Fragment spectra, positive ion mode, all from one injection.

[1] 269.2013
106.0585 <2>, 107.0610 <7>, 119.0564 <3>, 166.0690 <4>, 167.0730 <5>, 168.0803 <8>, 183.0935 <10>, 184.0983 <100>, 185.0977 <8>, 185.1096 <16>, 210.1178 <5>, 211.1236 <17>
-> [M+H]+ of C18H24N2: 6PPD, CC(C)CC(C)Nc1ccc(Nc2ccccc2)cc1. Retention time: 34 s. CE 20.
Structure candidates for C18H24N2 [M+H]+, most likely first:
6PPD, CC(C)CC(C)Nc1ccc(Nc2ccccc2)cc1: 0.94
other: 0.06
Fragment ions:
211.1236 C14H15N2+ from *C(C)Nc1ccc(Nc2ccccc2)cc1
183.0935 C12H11N2+ loss of C6H14
168.0803 C12H10N+
107.0610 C6H7N2+

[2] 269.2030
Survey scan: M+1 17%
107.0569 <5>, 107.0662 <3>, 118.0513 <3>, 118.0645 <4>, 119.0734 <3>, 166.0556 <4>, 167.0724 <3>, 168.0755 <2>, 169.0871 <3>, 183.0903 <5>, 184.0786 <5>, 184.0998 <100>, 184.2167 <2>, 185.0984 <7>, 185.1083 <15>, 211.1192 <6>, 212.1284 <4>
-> [M+H]+ of C18H24N2: 6PPD, CC(C)CC(C)Nc1ccc(Nc2ccccc2)cc1. Likely class: Organonitrogen compounds. Retention time: 35 s. CE 20.
Structure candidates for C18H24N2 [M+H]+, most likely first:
6PPD, CC(C)CC(C)Nc1ccc(Nc2ccccc2)cc1: 0.93
other: 0.07
Fragment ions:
185.1083 C12H13N2+ loss of C6H12
183.0903 C12H11N2+ loss of C6H14
118.0645 C8H8N+

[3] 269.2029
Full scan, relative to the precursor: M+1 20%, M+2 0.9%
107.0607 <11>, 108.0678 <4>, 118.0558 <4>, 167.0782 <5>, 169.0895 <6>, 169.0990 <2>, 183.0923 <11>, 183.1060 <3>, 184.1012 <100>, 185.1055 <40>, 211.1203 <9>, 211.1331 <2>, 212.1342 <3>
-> [M+H]+ of C18H24N2: 6PPD, CC(C)CC(C)Nc1ccc(Nc2ccccc2)cc1. Retention time: 38 s. CE 20.
Structure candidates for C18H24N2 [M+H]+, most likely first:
6PPD, CC(C)CC(C)Nc1ccc(Nc2ccccc2)cc1: 0.94
other: 0.06
Fragment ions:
183.0923 C12H11N2+ loss of C6H14
107.0607 C6H7N2+

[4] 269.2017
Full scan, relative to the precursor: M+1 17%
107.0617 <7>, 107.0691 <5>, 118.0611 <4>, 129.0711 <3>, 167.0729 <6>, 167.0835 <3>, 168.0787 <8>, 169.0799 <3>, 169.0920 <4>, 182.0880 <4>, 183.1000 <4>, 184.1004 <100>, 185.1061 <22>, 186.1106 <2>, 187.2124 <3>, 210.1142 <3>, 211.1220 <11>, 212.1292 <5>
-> [M+H]+ of C18H24N2: 6PPD, CC(C)CC(C)Nc1ccc(Nc2ccccc2)cc1. Retention time: 39 s. CE 20.
Structure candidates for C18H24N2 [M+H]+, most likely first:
6PPD, CC(C)CC(C)Nc1ccc(Nc2ccccc2)cc1: 0.92
other: 0.08
Fragment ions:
211.1220 C14H15N2+ from *C(C)Nc1ccc(Nc2ccccc2)cc1
107.0617 C6H7N2+

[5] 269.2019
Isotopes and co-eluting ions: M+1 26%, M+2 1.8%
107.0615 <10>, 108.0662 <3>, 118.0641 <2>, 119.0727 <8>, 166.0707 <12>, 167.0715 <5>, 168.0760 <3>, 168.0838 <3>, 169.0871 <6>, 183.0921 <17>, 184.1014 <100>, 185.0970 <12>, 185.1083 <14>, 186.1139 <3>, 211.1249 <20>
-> [M+H]+ of C18H24N2: 6PPD, CC(C)CC(C)Nc1ccc(Nc2ccccc2)cc1. Retention time: 39 s. CE 20.
Structure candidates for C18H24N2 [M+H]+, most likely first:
6PPD, CC(C)CC(C)Nc1ccc(Nc2ccccc2)cc1: 0.94
other: 0.06
Fragment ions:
211.1249 C14H15N2+ from *C(C)Nc1ccc(Nc2ccccc2)cc1
185.1083 C12H13N2+ loss of C6H12
183.0921 C12H11N2+ loss of C6H14
107.0615 C6H7N2+

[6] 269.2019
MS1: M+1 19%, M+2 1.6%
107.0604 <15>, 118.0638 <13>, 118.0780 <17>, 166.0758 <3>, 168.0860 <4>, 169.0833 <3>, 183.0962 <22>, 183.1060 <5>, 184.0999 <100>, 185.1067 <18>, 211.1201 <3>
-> [M+H]+ of C18H24N2: 6PPD, CC(C)CC(C)Nc1ccc(Nc2ccccc2)cc1. Retention time: 40 s. CE 20.
Structure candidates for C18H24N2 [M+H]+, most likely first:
6PPD, CC(C)CC(C)Nc1ccc(Nc2ccccc2)cc1: 0.92
other: 0.08
Fragment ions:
185.1067 C12H13N2+ loss of C6H12
118.0638 C8H8N+
107.0604 C6H7N2+

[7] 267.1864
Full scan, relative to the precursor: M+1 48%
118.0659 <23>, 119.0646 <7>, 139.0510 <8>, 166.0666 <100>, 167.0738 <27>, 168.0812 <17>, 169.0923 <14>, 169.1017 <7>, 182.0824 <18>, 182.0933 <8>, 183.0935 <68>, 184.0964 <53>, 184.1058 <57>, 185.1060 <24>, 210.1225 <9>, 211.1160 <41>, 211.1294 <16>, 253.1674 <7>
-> Unknown. Retention time: 45 s. CE 20.

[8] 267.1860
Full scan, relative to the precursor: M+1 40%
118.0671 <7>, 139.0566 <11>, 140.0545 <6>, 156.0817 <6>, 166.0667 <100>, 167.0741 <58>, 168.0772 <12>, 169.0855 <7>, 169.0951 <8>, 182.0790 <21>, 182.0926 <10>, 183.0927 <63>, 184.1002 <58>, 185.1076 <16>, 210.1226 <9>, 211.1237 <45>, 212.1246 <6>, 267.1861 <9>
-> Ion C18H23N2+, likely [M+H]+ of C18H22N2; structure open. Retention time: 48 s. CE 20.
Fragment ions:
267.1861 C18H23N2+ precursor
211.1237 C14H15N2+ loss of C4H8
185.1076 C12H13N2+ loss of C6H10
183.0927 C12H11N2+ loss of C6H12
166.0667 C12H8N+
156.0817 C11H10N+

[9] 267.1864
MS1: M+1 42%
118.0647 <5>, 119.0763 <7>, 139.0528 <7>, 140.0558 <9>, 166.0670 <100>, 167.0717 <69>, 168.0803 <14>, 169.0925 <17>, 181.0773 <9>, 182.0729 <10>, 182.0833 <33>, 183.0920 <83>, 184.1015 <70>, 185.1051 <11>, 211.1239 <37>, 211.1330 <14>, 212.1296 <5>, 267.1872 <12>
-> Ion C18H23N2+, likely [M+H]+ of C18H22N2; structure open. Retention time: 48 s. CE 20.
Fragment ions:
267.1872 C18H23N2+ precursor
211.1239 C14H15N2+ loss of C4H8
183.0920 C12H11N2+ loss of C6H12
181.0773 C12H9N2+ loss of C6H14
168.0803 C12H10N+ loss of C6H13N
166.0670 C12H8N+
139.0528 C11H7+
118.0647 C8H8N+

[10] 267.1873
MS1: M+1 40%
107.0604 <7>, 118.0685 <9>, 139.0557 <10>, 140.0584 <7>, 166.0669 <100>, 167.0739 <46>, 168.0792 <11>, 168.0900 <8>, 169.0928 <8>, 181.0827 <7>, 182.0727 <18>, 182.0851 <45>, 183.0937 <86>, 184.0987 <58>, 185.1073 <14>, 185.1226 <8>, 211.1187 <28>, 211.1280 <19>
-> Ion C18H23N2+, likely [M+H]+ of C18H22N2; structure open. Retention time: 50 s. CE 20.
Fragment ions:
185.1073 C12H13N2+ loss of C6H10
183.0937 C12H11N2+ loss of C6H12
166.0669 C12H8N+
139.0557 C11H7+
107.0604 C6H7N2+

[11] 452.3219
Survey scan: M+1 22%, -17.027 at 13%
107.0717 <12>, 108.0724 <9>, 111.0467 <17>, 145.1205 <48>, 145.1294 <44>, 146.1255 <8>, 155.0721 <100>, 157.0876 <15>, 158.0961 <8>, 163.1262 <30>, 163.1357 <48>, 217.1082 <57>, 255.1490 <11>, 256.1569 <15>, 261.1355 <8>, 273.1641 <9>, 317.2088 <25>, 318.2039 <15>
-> Composition C22H46NO8+; not identified further. Retention time: 54 s. CE 20.
Fragment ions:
217.1082 C10H17O5+
158.0961 C11H12N+
157.0876 C8H13O3+
155.0721 C8H11O3+
145.1205 C8H17O2+
107.0717 C4H11O3+

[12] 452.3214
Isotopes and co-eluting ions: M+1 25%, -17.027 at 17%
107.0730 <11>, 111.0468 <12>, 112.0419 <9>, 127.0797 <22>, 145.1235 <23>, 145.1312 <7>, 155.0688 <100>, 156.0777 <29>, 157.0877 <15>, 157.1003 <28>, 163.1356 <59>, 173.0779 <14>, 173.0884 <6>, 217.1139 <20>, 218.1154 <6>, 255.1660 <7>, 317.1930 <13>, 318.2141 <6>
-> Composition C22H46NO8+; not identified further. Retention time: 57 s. CE 20.
Fragment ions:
157.1003 C12H13+
157.0877 C8H13O3+
155.0688 C8H11O3+
145.1235 C8H17O2+

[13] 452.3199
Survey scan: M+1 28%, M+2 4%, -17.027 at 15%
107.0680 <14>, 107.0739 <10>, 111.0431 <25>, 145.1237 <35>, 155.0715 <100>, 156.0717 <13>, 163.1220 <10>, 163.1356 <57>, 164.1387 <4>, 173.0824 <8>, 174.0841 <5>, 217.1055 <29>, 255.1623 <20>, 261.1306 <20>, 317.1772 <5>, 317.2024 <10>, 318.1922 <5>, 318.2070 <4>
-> Composition C22H46NO8+; not identified further. Retention time: 59 s. CE 20.
Fragment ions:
217.1055 C10H17O5+
173.0824 C8H13O4+
155.0715 C8H11O3+
145.1237 C8H17O2+
111.0431 C6H7O2+

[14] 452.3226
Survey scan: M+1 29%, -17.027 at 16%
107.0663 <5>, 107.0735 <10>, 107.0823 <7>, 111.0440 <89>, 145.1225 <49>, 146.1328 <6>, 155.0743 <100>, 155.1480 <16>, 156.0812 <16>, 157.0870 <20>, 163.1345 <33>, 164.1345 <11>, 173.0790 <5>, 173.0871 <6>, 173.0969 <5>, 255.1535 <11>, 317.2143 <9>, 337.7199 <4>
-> Composition C22H46NO8+; not identified further. Retention time: 59 s. CE 20.
Fragment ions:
173.0969 C12H13O+
173.0790 C8H13O4+
163.1345 C8H19O3+
157.0870 C8H13O3+
156.0812 C11H10N+
145.1225 C8H17O2+
111.0440 C6H7O2+

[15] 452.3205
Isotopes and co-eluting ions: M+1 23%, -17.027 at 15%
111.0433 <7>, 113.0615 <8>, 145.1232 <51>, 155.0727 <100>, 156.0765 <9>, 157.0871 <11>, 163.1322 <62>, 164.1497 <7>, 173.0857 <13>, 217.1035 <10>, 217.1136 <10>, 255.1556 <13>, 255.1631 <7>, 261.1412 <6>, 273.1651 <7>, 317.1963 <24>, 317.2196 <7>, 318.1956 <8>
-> Composition C22H46NO8+; not identified further. Retention time: 60 s. CE 20.
Fragment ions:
163.1322 C8H19O3+
157.0871 C8H13O3+
145.1232 C8H17O2+
113.0615 C6H9O2+
111.0433 C6H7O2+

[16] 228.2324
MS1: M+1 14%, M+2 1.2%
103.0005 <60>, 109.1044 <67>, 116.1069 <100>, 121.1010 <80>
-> Composition C14H30NO+; not identified further. Retention time: 107 s. CE 20.
Structure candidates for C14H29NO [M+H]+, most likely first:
Tetradecanamide, CCCCCCCCCCCCCC(N)=O: 0.30
other: 0.70
Fragment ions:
121.1010 C9H13+
116.1069 C6H14NO+

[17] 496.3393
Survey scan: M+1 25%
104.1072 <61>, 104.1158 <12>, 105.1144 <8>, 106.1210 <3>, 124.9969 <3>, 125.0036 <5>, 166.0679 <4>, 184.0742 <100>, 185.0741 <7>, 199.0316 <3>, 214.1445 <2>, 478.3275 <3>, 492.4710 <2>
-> Lipid: LPC 16:0 (C24H50NO7P, [M+H]+). Retention time: 112 s. CE 20.
Fragment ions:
104.1072 C5H14NO+

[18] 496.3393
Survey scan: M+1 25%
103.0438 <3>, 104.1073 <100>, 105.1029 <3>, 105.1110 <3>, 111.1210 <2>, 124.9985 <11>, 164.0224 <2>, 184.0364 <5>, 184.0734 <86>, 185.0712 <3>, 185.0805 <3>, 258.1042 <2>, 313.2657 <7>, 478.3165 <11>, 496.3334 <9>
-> lysophosphatidylcholine; LPC 16:0; C24H50NO7P; [M+H]+. Branching and the place of the chain on the backbone are not determined. Retention time: 113 s. CE 20.
Fragment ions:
184.0734 C5H15NO4P+
184.0364 C4H11NO5P+
124.9985 C2H6O4P+
104.1073 C5H14NO+

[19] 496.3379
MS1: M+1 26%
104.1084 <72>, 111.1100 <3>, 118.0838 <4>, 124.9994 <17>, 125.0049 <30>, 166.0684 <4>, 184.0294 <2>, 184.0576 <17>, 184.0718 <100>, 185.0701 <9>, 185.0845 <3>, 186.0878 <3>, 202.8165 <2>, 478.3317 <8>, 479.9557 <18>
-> Fragments are those of a lysophosphatidylcholine. Mass fits LPC 16:0, C24H50NO7P, as [M+H]+. Branching and the place of the chain on the backbone are not determined. Retention time: 113 s. CE 20.
Fragment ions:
478.3317 C24H49NO6P+ loss of H2O
184.0718 C5H15NO4P+
124.9994 C2H6O4P+
104.1084 C5H14NO+

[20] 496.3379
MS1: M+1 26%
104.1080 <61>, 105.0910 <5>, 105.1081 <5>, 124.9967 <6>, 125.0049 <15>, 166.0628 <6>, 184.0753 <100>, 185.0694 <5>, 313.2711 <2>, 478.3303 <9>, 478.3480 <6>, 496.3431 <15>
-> LPC 16:0, C24H50NO7P, [M+H]+; lysophosphatidylcholine by its class-specific fragments. Retention time: 113 s. CE 20.
Fragment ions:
496.3431 C24H51NO7P+ precursor
478.3303 C24H49NO6P+ loss of H2O
166.0628 C5H13NO3P+
105.0910 C5H13O2+
104.1080 C5H14NO+

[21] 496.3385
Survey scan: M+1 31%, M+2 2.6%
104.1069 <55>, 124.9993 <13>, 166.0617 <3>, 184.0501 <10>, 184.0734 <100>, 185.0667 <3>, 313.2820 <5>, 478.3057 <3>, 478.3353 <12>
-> [M+H]+ of LPC 16:0, C24H50NO7P (rule-based lipid annotation). Retention time: 114 s. CE 20.
Fragment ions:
184.0734 C5H15NO4P+
124.9993 C2H6O4P+
104.1069 C5H14NO+

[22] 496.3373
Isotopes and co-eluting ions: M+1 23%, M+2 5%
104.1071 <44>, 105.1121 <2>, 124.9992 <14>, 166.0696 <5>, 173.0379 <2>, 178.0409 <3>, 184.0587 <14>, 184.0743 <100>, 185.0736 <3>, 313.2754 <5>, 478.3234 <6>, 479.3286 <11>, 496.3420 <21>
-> Fragments are those of a lysophosphatidylcholine. Mass fits LPC 16:0, C24H50NO7P, as [M+H]+. The spectrum gives chain length, not branching or attachment site. Retention time: 115 s. CE 20.
Fragment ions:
496.3420 C24H51NO7P+ precursor
313.2754 C19H37O3+
184.0587 C8H10NO4+
124.9992 C2H6O4P+
104.1071 C5H14NO+

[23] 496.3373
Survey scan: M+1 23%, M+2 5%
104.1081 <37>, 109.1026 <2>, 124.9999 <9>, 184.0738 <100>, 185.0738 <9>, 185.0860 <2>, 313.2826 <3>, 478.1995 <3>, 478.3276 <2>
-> Level 3: LPC 16:0 | C24H50NO7P | [M+H]+. Retention time: 115 s. CE 20.
Fragment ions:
124.9999 C2H6O4P+
104.1081 C5H14NO+

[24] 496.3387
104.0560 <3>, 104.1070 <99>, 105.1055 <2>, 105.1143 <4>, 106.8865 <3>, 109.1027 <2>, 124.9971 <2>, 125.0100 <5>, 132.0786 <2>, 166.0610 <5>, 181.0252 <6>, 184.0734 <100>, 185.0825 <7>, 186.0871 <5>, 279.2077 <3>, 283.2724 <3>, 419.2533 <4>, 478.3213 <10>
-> [M+H]+ of LPC 16:0, C24H50NO7P (rule-based lipid annotation). Branching and the place of the chain on the backbone are not determined. Retention time: 116 s. CE 20.
Fragment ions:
186.0871 C5H17NO4P+
185.0825 C9H13O4+
184.0734 C5H15NO4P+
181.0252 C5H10O5P+
166.0610 C5H13NO3P+
104.1070 C5H14NO+

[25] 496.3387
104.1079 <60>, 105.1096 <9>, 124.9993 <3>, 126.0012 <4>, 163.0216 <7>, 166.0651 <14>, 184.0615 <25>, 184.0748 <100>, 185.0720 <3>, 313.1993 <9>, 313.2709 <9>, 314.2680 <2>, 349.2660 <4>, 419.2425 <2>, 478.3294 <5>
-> lysophosphatidylcholine; LPC 16:0; C24H50NO7P; [M+H]+. Branching and the place of the chain on the backbone are not determined. Retention time: 116 s. CE 20.
Fragment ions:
478.3294 C24H49NO6P+ loss of H2O
313.2709 C19H37O3+
184.0615 C8H10NO4+
166.0651 C12H8N+
104.1079 C5H14NO+

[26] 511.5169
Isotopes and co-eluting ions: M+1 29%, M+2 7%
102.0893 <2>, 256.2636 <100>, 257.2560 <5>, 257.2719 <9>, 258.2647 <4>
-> Composition C32H67N2O2+; not identified further. This ion alone may not settle the call. Retention time: 141 s. CE 20.
Fragment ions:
257.2560 C15H33N2O+
256.2636 C16H34NO+

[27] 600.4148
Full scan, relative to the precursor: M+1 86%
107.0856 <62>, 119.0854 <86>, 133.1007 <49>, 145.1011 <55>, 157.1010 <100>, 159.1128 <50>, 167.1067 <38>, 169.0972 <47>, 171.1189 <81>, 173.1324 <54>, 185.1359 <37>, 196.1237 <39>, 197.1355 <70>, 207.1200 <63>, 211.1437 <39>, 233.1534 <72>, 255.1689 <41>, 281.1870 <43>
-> Unknown. Retention time: 147 s. CE 20.

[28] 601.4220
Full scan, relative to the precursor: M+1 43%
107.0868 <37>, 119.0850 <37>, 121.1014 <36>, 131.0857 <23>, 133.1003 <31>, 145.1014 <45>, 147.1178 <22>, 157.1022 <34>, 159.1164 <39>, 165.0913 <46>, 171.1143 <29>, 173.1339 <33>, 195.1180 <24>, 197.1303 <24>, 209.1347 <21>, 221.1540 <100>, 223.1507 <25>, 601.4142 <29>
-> Composition C40H57O4+; not identified further. Retention time: 160 s. CE 20.
Fragment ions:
221.1540 C14H21O2+
209.1347 C16H17+
197.1303 C15H17+
195.1180 C15H15+
173.1339 C13H17+
165.0913 C10H13O2+
159.1164 C12H15+
157.1022 C12H13+
147.1178 C11H15+
145.1014 C11H13+
133.1003 C10H13+
131.0857 C10H11+
121.1014 C9H13+
119.0850 C9H11+
107.0868 C8H11+

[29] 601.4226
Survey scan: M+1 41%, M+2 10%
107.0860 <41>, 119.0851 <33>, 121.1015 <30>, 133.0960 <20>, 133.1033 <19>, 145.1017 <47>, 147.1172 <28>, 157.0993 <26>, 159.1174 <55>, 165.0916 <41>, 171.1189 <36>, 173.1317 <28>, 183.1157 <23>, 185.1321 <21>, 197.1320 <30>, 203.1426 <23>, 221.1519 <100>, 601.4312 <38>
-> Composition C40H57O4+; not identified further. Retention time: 161 s. CE 20.
Fragment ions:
601.4312 C40H57O4+ precursor
221.1519 C14H21O2+
203.1426 C14H19O+
197.1320 C15H17+
185.1321 C14H17+
183.1157 C14H15+
173.1317 C13H17+
165.0916 C10H13O2+
159.1174 C12H15+
147.1172 C11H15+
145.1017 C11H13+
121.1015 C9H13+
119.0851 C9H11+
107.0860 C8H11+

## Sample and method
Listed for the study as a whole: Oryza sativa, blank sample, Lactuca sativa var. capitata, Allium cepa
Acquired on: Waters Xevo G2 Q-Tof
Sample: organism: Cucurbita pepo var. melopepo; tissue: pericarp
Data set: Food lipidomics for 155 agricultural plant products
